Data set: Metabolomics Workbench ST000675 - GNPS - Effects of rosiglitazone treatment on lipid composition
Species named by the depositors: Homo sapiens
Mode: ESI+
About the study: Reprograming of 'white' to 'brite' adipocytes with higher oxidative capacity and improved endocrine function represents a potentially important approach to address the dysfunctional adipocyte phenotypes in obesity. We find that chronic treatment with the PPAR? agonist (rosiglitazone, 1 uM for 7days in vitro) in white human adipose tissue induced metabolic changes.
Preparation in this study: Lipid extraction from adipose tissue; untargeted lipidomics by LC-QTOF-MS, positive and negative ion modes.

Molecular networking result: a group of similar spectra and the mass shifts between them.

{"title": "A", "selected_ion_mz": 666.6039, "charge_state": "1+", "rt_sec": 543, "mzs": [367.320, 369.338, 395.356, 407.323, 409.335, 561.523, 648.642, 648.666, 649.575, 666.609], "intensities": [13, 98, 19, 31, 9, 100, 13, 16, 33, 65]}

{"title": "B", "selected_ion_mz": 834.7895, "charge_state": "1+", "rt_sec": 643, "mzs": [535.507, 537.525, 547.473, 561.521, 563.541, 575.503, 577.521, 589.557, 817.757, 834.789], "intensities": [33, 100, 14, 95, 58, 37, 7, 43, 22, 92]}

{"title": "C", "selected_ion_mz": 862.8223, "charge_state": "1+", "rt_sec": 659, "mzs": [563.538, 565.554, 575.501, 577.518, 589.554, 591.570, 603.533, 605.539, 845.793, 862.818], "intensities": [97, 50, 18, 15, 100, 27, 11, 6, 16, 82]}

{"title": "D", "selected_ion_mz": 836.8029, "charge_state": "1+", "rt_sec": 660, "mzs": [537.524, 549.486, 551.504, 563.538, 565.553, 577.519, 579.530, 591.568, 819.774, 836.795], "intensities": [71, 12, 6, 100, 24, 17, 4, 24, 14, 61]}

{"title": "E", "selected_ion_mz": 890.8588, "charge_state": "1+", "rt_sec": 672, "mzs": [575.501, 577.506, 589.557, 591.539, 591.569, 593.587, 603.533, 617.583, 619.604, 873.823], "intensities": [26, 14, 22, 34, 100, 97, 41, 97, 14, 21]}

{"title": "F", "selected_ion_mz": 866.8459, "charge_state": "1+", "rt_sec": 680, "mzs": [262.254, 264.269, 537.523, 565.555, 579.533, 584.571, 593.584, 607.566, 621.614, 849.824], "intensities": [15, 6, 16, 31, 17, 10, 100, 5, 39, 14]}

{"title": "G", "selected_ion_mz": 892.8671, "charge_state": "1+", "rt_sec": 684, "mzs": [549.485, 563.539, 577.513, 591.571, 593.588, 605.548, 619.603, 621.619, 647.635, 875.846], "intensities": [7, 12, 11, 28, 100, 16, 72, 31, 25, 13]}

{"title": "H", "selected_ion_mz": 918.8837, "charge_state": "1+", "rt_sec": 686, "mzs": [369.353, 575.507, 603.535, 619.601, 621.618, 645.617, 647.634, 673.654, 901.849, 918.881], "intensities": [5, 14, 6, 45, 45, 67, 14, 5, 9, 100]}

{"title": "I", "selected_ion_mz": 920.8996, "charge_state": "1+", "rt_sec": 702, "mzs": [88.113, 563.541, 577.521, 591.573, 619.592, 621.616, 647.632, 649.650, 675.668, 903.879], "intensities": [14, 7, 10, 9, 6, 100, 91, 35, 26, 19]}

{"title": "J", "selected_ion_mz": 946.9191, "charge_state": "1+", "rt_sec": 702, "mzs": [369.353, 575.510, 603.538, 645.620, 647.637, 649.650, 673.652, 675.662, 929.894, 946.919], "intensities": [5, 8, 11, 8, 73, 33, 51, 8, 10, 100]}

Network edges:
D = B +H2 (2.013)
C = D +C2H2 (26.019)
F = D +C2H6 (30.043)
B = A +C12H24 (168.186)
H = C +C4H8 (56.061)
J = C +C6H12 (84.097)
H = E +C2H4 (28.025)
J = I +C2H2 (26.020)
I = G +C2H4 (28.032)

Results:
D: Main product ions: 565.553 C37H73O3+, 563.538 C37H71O3+, 551.504 C35H67O4+, 537.524 C35H69O3+. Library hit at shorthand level: TG O-50:1 | C53H102O5 | [M+NH4]+.
B: Ion C53H104NO5+, likely [M+NH4]+ of C53H100O5; structure open. Class: Glycerolipids.
C: Peaks explained: 589.554 C39H73O3+, 565.554 C37H73O3+, 563.538 C37H71O3+. TG O-52:2, C55H104O5, [M+NH4]+ (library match).
F: Composition C55H112NO5+; not identified further. Class: Glycerolipids. Estimated probability 0.99.
A: Composition C41H80NO5+; not identified further. This ion alone may not settle the call.
H: Best ion formula, uncertain: C59H116NO5+.
J: Best ion formula, uncertain: C61H120NO5+.
E: Best ion formula, uncertain: C57H112NO5+.
I: Composition C59H118NO5+; not identified further. Class: Glycerolipids.
G: [M+NH4]+ of C57H110O5. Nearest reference: TG O-54:1; the fit is partial.
